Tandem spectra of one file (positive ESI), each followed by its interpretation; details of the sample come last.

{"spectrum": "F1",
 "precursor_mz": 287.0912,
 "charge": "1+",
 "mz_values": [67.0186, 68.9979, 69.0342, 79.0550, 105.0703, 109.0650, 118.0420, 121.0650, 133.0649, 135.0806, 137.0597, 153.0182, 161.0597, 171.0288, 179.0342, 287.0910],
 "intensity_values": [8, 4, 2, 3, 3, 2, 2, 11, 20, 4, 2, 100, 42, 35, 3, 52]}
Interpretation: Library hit: isosakuranetin; C16H14O5; [M+H]+; COc1ccc(C2CC(=O)c3c(O)cc(O)cc3O2)cc1. Stereochemistry is not determined. (Phenylpropanoids and polyketides > Flavonoids). Energy setting: 27.5.
Fragment ions: 287.0910 = precursor; 179.0342 = C9H7O4+ (piece *C1CC(=O)c2c(O)cc(O)cc2O1); 171.0288 = C7H7O5+; 161.0597 = C10H9O2+; 153.0182 = C7H5O4+; 137.0597 = C8H9O2+; 135.0806 = C9H11O+; 133.0649 = C9H9O+; 121.0650 = C8H9O+; 109.0650 = C7H9O+ (piece *c1ccc(OC)cc1); 105.0703 = C8H9+; 79.0550 = C6H7+; 69.0342 = C4H5O+; 68.9979 = C3HO2+; 67.0186 = C4H3O+

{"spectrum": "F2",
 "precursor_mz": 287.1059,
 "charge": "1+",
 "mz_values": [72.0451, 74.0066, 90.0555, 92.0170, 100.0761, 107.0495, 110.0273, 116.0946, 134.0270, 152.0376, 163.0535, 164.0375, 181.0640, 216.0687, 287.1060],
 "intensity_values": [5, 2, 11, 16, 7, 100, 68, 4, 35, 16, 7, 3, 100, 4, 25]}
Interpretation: Ion C12H19N2O4S+, likely [M+H]+ of C12H18N2O4S; structure open. Energy setting: 27.5.
Fragment ions: 287.1060 = precursor; 181.0640 = C5H13N2O3S+; 163.0535 = C5H11N2O2S+; 152.0376 = C4H10NO3S+; 134.0270 = C4H8NO2S+; 110.0273 = C2H8NO2S+; 107.0495 = C7H7O+; 100.0761 = C5H10NO+; 92.0170 = C2H6NOS+; 90.0555 = C3H8NO2+; 72.0451 = C3H6NO+

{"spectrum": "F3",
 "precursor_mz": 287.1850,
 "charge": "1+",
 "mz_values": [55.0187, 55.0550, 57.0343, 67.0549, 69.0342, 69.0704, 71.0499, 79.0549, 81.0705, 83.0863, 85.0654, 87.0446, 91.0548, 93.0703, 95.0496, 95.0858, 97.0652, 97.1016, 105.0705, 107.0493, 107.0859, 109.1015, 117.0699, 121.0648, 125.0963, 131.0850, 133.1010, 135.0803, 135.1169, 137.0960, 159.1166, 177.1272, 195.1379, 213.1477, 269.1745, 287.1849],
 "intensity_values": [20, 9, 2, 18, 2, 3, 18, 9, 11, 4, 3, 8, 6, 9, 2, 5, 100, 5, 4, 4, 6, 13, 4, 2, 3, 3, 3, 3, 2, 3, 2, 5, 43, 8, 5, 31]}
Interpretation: Ion formula C15H27O5+; adduct and structure open. Energy setting: 27.5.
Fragment ions: 287.1849 = precursor; 269.1745 = C15H25O4+; 195.1379 = C12H19O2+; 177.1272 = C12H17O+; 109.1015 = C8H13+; 107.0859 = C8H11+; 97.1016 = C7H13+; 97.0652 = C6H9O+; 95.0858 = C7H11+; 93.0703 = C7H9+; 91.0548 = C7H7+; 87.0446 = C4H7O2+; 81.0705 = C6H9+; 79.0549 = C6H7+; 71.0499 = C4H7O+; 67.0549 = C5H7+; 55.0550 = C4H7+; 55.0187 = C3H3O+

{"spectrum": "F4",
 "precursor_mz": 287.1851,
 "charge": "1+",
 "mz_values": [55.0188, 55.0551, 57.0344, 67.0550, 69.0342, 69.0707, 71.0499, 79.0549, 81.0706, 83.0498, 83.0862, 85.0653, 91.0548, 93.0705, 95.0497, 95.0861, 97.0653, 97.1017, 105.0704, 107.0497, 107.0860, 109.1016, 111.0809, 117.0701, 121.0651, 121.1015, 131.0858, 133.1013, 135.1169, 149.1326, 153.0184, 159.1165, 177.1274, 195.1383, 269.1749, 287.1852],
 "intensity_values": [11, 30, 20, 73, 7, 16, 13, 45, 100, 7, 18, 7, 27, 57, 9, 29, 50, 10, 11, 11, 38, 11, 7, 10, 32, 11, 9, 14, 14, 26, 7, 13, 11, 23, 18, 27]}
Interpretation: Ion formula C15H27O5+; adduct and structure open. Energy setting: 27.5.
Fragment ions: 287.1852 = precursor; 269.1749 = C15H25O4+; 195.1383 = C12H19O2+; 177.1274 = C12H17O+; 159.1165 = C12H15+; 149.1326 = C11H17+; 135.1169 = C10H15+; 133.1013 = C10H13+; 131.0858 = C10H11+; 121.1015 = C9H13+; 121.0651 = C8H9O+; 117.0701 = C9H9+; 111.0809 = C7H11O+; 109.1016 = C8H13+; 107.0860 = C8H11+; 107.0497 = C7H7O+; 105.0704 = C8H9+; 97.1017 = C7H13+; 97.0653 = C6H9O+; 95.0861 = C7H11+; 95.0497 = C6H7O+; 93.0705 = C7H9+; 91.0548 = C7H7+; 85.0653 = C5H9O+; 83.0862 = C6H11+; 83.0498 = C5H7O+; 81.0706 = C6H9+; 79.0549 = C6H7+; 71.0499 = C4H7O+; 69.0707 = C5H9+; 69.0342 = C4H5O+; 67.0550 = C5H7+; 57.0344 = C3H5O+; 55.0551 = C4H7+; 55.0188 = C3H3O+

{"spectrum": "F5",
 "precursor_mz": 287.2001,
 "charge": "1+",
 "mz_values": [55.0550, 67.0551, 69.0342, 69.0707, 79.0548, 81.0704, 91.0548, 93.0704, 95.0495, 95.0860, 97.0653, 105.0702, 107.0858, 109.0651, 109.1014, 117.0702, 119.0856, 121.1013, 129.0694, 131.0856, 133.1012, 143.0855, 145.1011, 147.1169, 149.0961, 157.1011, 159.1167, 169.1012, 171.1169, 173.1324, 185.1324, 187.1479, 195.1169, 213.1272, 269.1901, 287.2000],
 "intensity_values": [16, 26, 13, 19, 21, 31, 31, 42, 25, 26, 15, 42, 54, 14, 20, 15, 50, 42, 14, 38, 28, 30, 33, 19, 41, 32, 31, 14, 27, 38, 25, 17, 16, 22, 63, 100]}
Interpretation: Ion formula C19H27O2+; adduct and structure open. Energy setting: 27.5.
Fragment ions: 287.2000 = precursor; 269.1901 = C19H25O+; 213.1272 = C15H17O+; 187.1479 = C14H19+; 185.1324 = C14H17+; 173.1324 = C13H17+; 171.1169 = C13H15+; 169.1012 = C13H13+; 159.1167 = C12H15+; 157.1011 = C12H13+; 149.0961 = C10H13O+; 147.1169 = C11H15+; 145.1011 = C11H13+; 143.0855 = C11H11+; 133.1012 = C10H13+; 131.0856 = C10H11+; 129.0694 = C10H9+; 121.1013 = C9H13+; 119.0856 = C9H11+; 117.0702 = C9H9+; 109.1014 = C8H13+; 109.0651 = C7H9O+; 107.0858 = C8H11+; 105.0702 = C8H9+; 97.0653 = C6H9O+; 95.0860 = C7H11+; 95.0495 = C6H7O+; 93.0704 = C7H9+; 91.0548 = C7H7+; 81.0704 = C6H9+; 79.0548 = C6H7+; 69.0707 = C5H9+; 69.0342 = C4H5O+; 67.0551 = C5H7+; 55.0550 = C4H7+

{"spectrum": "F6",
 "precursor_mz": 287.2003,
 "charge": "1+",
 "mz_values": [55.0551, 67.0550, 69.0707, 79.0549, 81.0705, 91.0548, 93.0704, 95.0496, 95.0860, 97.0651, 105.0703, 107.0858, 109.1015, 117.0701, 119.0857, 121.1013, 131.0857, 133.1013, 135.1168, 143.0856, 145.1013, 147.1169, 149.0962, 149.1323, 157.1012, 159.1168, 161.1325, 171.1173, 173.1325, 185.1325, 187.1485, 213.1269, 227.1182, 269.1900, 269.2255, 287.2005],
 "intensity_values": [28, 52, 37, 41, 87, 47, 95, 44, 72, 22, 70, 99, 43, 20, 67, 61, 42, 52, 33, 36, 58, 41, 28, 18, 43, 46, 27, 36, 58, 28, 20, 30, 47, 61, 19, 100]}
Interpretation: Level 3: related to the [M+H-H2O]+ ion of Androsterone, CC12CCC3C(CCC4CC(O)CCC43C)C1CCC2=O, with +O -H2 (+13.9793 Da). That gives C19H27O2+. Reads as CH2 oxidized to a carbonyl. The scaffold is a hypothesis. Energy setting: 27.5.
Fragment ions: 287.2005 = precursor; 269.1900 = C19H25O+; 187.1485 = C14H19+; 185.1325 = C14H17+; 173.1325 = C13H17+; 171.1173 = C13H15+; 161.1325 = C12H17+; 159.1168 = C12H15+; 157.1012 = C12H13+; 149.1323 = C11H17+; 149.0962 = C10H13O+; 147.1169 = C11H15+; 145.1013 = C11H13+; 143.0856 = C11H11+; 135.1168 = C10H15+; 133.1013 = C10H13+; 131.0857 = C10H11+; 121.1013 = C9H13+; 119.0857 = C9H11+; 117.0701 = C9H9+; 109.1015 = C8H13+; 107.0858 = C8H11+; 105.0703 = C8H9+; 97.0651 = C6H9O+; 95.0860 = C7H11+; 95.0496 = C6H7O+; 93.0704 = C7H9+; 91.0548 = C7H7+; 81.0705 = C6H9+; 79.0549 = C6H7+; 69.0707 = C5H9+; 67.0550 = C5H7+; 55.0551 = C4H7+

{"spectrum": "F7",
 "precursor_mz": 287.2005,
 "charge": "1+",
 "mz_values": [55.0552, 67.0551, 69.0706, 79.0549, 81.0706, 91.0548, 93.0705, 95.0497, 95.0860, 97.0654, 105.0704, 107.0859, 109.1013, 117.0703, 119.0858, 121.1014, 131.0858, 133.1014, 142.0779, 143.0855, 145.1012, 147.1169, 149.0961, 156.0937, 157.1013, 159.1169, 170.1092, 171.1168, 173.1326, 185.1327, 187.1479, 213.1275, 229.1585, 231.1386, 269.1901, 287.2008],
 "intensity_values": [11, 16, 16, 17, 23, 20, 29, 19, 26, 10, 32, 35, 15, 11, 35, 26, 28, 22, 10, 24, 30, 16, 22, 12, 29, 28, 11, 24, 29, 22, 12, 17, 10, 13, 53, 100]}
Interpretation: Ion formula C19H27O2+; adduct and structure open. Energy setting: 27.5.
Fragment ions: 287.2008 = precursor; 269.1901 = C19H25O+; 231.1386 = C15H19O2+; 229.1585 = C16H21O+; 213.1275 = C15H17O+; 187.1479 = C14H19+; 185.1327 = C14H17+; 173.1326 = C13H17+; 171.1168 = C13H15+; 170.1092 = C13H14+•; 159.1169 = C12H15+; 157.1013 = C12H13+; 156.0937 = C12H12+•; 149.0961 = C10H13O+; 147.1169 = C11H15+; 145.1012 = C11H13+; 143.0855 = C11H11+; 142.0779 = C11H10+•; 133.1014 = C10H13+; 131.0858 = C10H11+; 121.1014 = C9H13+; 119.0858 = C9H11+; 117.0703 = C9H9+; 109.1013 = C8H13+; 107.0859 = C8H11+; 105.0704 = C8H9+; 97.0654 = C6H9O+; 95.0860 = C7H11+; 95.0497 = C6H7O+; 93.0705 = C7H9+; 91.0548 = C7H7+; 81.0706 = C6H9+; 79.0549 = C6H7+; 69.0706 = C5H9+; 67.0551 = C5H7+; 55.0552 = C4H7+

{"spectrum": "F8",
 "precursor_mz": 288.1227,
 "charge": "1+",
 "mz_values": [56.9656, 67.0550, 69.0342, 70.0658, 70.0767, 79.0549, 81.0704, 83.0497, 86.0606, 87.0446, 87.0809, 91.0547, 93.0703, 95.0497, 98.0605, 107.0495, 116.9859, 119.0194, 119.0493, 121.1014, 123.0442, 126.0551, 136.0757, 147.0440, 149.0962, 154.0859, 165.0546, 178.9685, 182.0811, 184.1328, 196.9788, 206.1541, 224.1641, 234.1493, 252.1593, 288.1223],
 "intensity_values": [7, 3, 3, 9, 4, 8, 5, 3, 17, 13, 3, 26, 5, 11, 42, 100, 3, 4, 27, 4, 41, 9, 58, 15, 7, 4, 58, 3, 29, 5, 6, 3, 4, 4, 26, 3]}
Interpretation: Ion C16H18NO4+, likely [M+H]+ of C16H17NO4; structure open. Likely class: Carboxylic acids and derivatives. Energy setting: 27.5.
Chance of each structure for C16H17NO4 [M+H]+: 0.16 O=C(O)C(Cc1ccc(O)cc1)NCc1ccc(O)cc1; 0.03 O=C(O)C(Cc1ccc(O)cc1)NCc1ccccc1O (in silico); 0.81 none of these
Fragment ions: 288.1223 = precursor; 182.0811 = C9H12NO3+; 165.0546 = C9H9O3+; 149.0962 = C10H13O+; 147.0440 = C9H7O2+; 136.0757 = C8H10NO+; 126.0551 = C6H8NO2+; 123.0442 = C7H7O2+; 121.1014 = C9H13+; 119.0493 = C8H7O+; 107.0495 = C7H7O+; 98.0605 = C5H8NO+; 95.0497 = C6H7O+; 93.0703 = C7H9+; 91.0547 = C7H7+; 87.0446 = C4H7O2+; 86.0606 = C4H8NO+; 81.0704 = C6H9+; 79.0549 = C6H7+; 70.0658 = C4H8N+

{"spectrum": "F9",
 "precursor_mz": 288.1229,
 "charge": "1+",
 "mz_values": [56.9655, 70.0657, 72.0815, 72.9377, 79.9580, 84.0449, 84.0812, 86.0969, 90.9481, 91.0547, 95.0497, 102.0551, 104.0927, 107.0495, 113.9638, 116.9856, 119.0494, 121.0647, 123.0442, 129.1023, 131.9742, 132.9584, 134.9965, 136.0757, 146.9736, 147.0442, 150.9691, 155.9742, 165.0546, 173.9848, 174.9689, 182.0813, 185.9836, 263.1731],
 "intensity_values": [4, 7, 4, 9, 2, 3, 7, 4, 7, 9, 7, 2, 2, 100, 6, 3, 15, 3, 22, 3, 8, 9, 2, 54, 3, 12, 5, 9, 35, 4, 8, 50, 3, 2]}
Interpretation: Ion C16H18NO4+, likely [M+H]+ of C16H17NO4; structure open. Likely class: Carboxylic acids and derivatives. Energy setting: 27.5.
Fragment ions: 182.0813 = C9H12NO3+; 165.0546 = C9H9O3+; 147.0442 = C9H7O2+; 136.0757 = C8H10NO+; 123.0442 = C7H7O2+; 119.0494 = C8H7O+; 107.0495 = C7H7O+; 95.0497 = C6H7O+; 91.0547 = C7H7+; 84.0812 = C5H10N+; 70.0657 = C4H8N+

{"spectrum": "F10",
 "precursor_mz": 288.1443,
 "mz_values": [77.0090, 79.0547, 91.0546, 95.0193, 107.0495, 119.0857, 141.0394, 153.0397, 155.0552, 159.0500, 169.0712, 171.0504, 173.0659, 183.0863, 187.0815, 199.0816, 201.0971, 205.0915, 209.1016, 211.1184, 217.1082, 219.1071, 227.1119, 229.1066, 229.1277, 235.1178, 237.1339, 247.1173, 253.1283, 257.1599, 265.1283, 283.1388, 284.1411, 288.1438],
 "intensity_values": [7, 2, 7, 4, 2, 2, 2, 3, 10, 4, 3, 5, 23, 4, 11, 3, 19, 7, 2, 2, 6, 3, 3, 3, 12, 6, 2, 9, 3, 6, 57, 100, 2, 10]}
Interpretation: Unassigned. Energy setting: 27.5.

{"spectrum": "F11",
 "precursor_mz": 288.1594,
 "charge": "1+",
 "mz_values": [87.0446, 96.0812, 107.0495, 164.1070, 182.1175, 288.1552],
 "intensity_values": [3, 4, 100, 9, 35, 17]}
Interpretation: Ion C17H22NO3+, likely [M+H]+ of C17H21NO3; structure open. Energy setting: 27.5.
Fragment ions: 182.1175 = C10H16NO2+; 164.1070 = C10H14NO+; 107.0495 = C7H7O+

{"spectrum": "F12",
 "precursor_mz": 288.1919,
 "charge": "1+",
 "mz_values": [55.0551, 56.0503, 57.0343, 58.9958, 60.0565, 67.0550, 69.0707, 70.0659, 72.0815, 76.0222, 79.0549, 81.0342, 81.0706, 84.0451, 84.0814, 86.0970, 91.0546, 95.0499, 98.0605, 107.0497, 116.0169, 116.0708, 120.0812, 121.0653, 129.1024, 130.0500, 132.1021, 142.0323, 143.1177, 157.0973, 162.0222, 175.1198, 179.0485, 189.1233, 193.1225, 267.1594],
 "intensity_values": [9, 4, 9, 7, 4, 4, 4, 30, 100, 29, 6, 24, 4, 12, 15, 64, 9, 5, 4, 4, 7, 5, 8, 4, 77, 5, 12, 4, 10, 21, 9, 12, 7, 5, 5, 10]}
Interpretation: Ion C13H26N3O4+, likely [M+H]+ of C13H25N3O4; structure open. Energy setting: 27.5.
Chance of each structure for C13H25N3O4 [M+H]+: 0.07 Gly-Ile-Val, CCC(C)C(NC(=O)CN)C(=O)NC(C(=O)O)C(C)C; 0.06 Gly-Val-Ile, CCC(C)C(NC(=O)C(NC(=O)CN)C(C)C)C(=O)O; 0.87 none of these
Fragment ions: 193.1225 = C12H17O2+; 189.1233 = C8H17N2O3+; 157.0973 = C7H13N2O2+; 143.1177 = C7H15N2O+; 132.1021 = C6H14NO2+; 130.0500 = C5H8NO3+; 129.1024 = C6H13N2O+; 121.0653 = C8H9O+; 120.0812 = C8H10N+; 116.0708 = C5H10NO2+; 98.0605 = C5H8NO+; 95.0499 = C6H7O+; 91.0546 = C7H7+; 86.0970 = C5H12N+; 84.0814 = C5H10N+; 84.0451 = C4H6NO+; 81.0706 = C6H9+; 81.0342 = C5H5O+; 79.0549 = C6H7+; 72.0815 = C4H10N+; 70.0659 = C4H8N+; 57.0343 = C3H5O+; 55.0551 = C4H7+

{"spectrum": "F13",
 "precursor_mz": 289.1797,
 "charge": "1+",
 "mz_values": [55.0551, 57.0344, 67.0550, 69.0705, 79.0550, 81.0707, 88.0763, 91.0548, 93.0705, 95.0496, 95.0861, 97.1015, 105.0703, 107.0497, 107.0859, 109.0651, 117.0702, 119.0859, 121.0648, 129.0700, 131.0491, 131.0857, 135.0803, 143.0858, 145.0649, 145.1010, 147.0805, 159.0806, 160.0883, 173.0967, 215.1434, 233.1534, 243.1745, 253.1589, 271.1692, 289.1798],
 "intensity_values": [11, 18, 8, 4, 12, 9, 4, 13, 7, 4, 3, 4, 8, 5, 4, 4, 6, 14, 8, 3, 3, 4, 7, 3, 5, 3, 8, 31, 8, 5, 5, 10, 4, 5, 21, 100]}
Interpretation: Ion formula C18H25O3+; adduct and structure open. Energy setting: 27.5.
Fragment ions: 289.1798 = precursor; 271.1692 = C18H23O2+; 253.1589 = C18H21O+; 243.1745 = C17H23O+; 233.1534 = C15H21O2+; 215.1434 = C15H19O+; 173.0967 = C12H13O+; 160.0883 = C11H12O+•; 159.0806 = C11H11O+; 147.0805 = C10H11O+; 145.1010 = C11H13+; 145.0649 = C10H9O+; 143.0858 = C11H11+; 135.0803 = C9H11O+; 131.0857 = C10H11+; 131.0491 = C9H7O+; 129.0700 = C10H9+; 121.0648 = C8H9O+; 119.0859 = C9H11+; 117.0702 = C9H9+; 109.0651 = C7H9O+; 107.0859 = C8H11+; 107.0497 = C7H7O+; 105.0703 = C8H9+; 97.1015 = C7H13+; 95.0861 = C7H11+; 95.0496 = C6H7O+; 93.0705 = C7H9+; 91.0548 = C7H7+; 81.0707 = C6H9+; 79.0550 = C6H7+; 69.0705 = C5H9+; 67.0550 = C5H7+; 57.0344 = C3H5O+; 55.0551 = C4H7+

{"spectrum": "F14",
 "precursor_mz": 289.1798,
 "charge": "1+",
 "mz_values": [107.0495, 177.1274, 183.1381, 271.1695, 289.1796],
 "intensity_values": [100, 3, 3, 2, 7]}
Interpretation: Ion formula C18H25O3+; adduct and structure open. Energy setting: 27.5.
Fragment ions: 289.1796 = precursor; 107.0495 = C7H7O+

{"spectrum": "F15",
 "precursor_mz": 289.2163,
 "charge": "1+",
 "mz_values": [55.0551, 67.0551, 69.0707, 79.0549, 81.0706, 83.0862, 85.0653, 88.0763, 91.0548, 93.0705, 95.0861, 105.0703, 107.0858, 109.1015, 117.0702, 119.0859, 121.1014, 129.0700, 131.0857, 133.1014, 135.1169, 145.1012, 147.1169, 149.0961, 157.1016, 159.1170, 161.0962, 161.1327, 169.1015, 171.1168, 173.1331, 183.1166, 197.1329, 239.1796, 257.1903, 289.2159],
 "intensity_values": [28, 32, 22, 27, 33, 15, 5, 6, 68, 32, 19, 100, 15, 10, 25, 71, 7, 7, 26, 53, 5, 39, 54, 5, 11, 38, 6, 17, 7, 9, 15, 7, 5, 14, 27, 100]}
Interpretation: Ion formula C19H29O2+; adduct and structure open. Energy setting: 27.5.
Fragment ions: 289.2159 = precursor; 257.1903 = C18H25O+; 239.1796 = C18H23+; 173.1331 = C13H17+; 171.1168 = C13H15+; 161.1327 = C12H17+; 161.0962 = C11H13O+; 159.1170 = C12H15+; 157.1016 = C12H13+; 149.0961 = C10H13O+; 147.1169 = C11H15+; 145.1012 = C11H13+; 135.1169 = C10H15+; 133.1014 = C10H13+; 131.0857 = C10H11+; 129.0700 = C10H9+; 121.1014 = C9H13+; 119.0859 = C9H11+; 117.0702 = C9H9+; 109.1015 = C8H13+; 107.0858 = C8H11+; 105.0703 = C8H9+; 95.0861 = C7H11+; 93.0705 = C7H9+; 91.0548 = C7H7+; 85.0653 = C5H9O+; 83.0862 = C6H11+; 81.0706 = C6H9+; 79.0549 = C6H7+; 69.0707 = C5H9+; 67.0551 = C5H7+; 55.0551 = C4H7+

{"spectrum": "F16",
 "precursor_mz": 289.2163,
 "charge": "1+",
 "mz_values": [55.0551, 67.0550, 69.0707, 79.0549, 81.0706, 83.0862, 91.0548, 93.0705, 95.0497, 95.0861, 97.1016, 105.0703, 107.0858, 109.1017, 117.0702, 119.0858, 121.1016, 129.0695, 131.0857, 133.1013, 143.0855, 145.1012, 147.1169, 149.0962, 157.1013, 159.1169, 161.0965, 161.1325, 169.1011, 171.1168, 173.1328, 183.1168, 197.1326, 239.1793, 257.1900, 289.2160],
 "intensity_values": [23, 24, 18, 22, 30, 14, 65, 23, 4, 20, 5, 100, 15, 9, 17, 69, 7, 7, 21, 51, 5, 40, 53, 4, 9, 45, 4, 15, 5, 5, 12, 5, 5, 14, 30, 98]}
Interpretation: Ion formula C19H29O2+; adduct and structure open. Energy setting: 27.5.
Fragment ions: 289.2160 = precursor; 257.1900 = C18H25O+; 239.1793 = C18H23+; 173.1328 = C13H17+; 171.1168 = C13H15+; 161.1325 = C12H17+; 159.1169 = C12H15+; 157.1013 = C12H13+; 149.0962 = C10H13O+; 147.1169 = C11H15+; 145.1012 = C11H13+; 143.0855 = C11H11+; 133.1013 = C10H13+; 131.0857 = C10H11+; 129.0695 = C10H9+; 121.1016 = C9H13+; 119.0858 = C9H11+; 117.0702 = C9H9+; 109.1017 = C8H13+; 107.0858 = C8H11+; 105.0703 = C8H9+; 97.1016 = C7H13+; 95.0861 = C7H11+; 93.0705 = C7H9+; 91.0548 = C7H7+; 83.0862 = C6H11+; 81.0706 = C6H9+; 79.0549 = C6H7+; 69.0707 = C5H9+; 67.0550 = C5H7+; 55.0551 = C4H7+

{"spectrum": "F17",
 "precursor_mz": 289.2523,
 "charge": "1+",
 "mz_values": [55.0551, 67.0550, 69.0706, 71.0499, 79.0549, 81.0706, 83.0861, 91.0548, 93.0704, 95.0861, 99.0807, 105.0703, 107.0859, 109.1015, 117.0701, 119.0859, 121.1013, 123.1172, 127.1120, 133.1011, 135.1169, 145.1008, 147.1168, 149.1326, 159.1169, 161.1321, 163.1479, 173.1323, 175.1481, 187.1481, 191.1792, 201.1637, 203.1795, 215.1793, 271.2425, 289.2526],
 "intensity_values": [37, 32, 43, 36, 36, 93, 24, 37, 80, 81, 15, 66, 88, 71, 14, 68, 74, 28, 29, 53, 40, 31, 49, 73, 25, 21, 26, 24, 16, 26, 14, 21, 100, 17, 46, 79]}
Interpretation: Ion formula C20H33O+; adduct and structure open. Energy setting: 27.5.
Fragment ions: 289.2526 = precursor; 271.2425 = C20H31+; 215.1793 = C16H23+; 203.1795 = C15H23+; 201.1637 = C15H21+; 191.1792 = C14H23+; 187.1481 = C14H19+; 175.1481 = C13H19+; 173.1323 = C13H17+; 163.1479 = C12H19+; 161.1321 = C12H17+; 159.1169 = C12H15+; 149.1326 = C11H17+; 147.1168 = C11H15+; 145.1008 = C11H13+; 135.1169 = C10H15+; 133.1011 = C10H13+; 127.1120 = C8H15O+; 123.1172 = C9H15+; 121.1013 = C9H13+; 119.0859 = C9H11+; 117.0701 = C9H9+; 109.1015 = C8H13+; 107.0859 = C8H11+; 105.0703 = C8H9+; 99.0807 = C6H11O+; 95.0861 = C7H11+; 93.0704 = C7H9+; 91.0548 = C7H7+; 83.0861 = C6H11+; 81.0706 = C6H9+; 79.0549 = C6H7+; 71.0499 = C4H7O+; 69.0706 = C5H9+; 67.0550 = C5H7+; 55.0551 = C4H7+

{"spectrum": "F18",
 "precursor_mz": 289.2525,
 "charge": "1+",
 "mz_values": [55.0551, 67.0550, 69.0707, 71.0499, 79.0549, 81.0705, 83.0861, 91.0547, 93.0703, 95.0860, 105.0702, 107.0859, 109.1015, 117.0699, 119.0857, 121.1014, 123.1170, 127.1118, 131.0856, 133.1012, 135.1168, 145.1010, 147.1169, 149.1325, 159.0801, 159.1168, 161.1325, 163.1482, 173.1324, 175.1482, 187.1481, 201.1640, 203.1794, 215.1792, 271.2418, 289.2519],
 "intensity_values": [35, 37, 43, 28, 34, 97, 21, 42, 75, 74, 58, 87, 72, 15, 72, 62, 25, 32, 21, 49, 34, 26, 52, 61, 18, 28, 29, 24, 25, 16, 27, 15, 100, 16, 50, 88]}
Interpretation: Ion formula C20H33O+; adduct and structure open. Energy setting: 27.5.
Fragment ions: 289.2519 = precursor; 271.2418 = C20H31+; 215.1792 = C16H23+; 203.1794 = C15H23+; 201.1640 = C15H21+; 187.1481 = C14H19+; 175.1482 = C13H19+; 173.1324 = C13H17+; 163.1482 = C12H19+; 161.1325 = C12H17+; 159.1168 = C12H15+; 149.1325 = C11H17+; 147.1169 = C11H15+; 145.1010 = C11H13+; 135.1168 = C10H15+; 133.1012 = C10H13+; 131.0856 = C10H11+; 127.1118 = C8H15O+; 123.1170 = C9H15+; 121.1014 = C9H13+; 119.0857 = C9H11+; 117.0699 = C9H9+; 109.1015 = C8H13+; 107.0859 = C8H11+; 105.0702 = C8H9+; 95.0860 = C7H11+; 93.0703 = C7H9+; 91.0547 = C7H7+; 83.0861 = C6H11+; 81.0705 = C6H9+; 79.0549 = C6H7+; 71.0499 = C4H7O+; 69.0707 = C5H9+; 67.0550 = C5H7+; 55.0551 = C4H7+

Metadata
Organism listed for the study: Cucurbita moschata
MS platform: Q Exactive
Data set: Reference metabolome of Cucurbita moschata, several tissues, redundant spectra removed
